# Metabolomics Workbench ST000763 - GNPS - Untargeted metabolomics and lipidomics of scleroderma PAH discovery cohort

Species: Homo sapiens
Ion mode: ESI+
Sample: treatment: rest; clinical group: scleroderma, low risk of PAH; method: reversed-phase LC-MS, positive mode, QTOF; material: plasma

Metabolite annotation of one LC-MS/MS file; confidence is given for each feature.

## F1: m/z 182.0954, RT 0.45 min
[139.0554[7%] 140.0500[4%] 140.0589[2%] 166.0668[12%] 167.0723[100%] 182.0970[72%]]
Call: Ion C13H12N+, likely [M+H]+ of C13H11N; structure open.
Annotated peaks: 139.0554 C11H7+ (loss of C2H5N); 140.0500 C10H6N+ (loss of C3H6); 167.0723 C12H9N+•; 182.0970 precursor

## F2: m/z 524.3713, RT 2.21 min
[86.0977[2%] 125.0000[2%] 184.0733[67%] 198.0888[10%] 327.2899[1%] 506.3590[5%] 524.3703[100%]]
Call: Composition C26H55NO7P+; not identified further.
Annotated peaks: 184.0733 C5H15NO4P+; 198.0888 C6H17NO4P+; 506.3590 C26H53NO6P+ (loss of H2O); 524.3703 precursor

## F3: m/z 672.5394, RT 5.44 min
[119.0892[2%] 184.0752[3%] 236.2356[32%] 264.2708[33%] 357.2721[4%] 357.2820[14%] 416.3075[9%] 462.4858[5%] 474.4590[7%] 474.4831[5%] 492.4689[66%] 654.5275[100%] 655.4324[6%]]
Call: Level 3: HexCer 32:1;O2 | C38H73NO8 | [M+H]+.
Annotated peaks: 264.2708 C18H34N+; 492.4689 C36H60+•; 654.5275 C38H72NO7+ (loss of H2O)
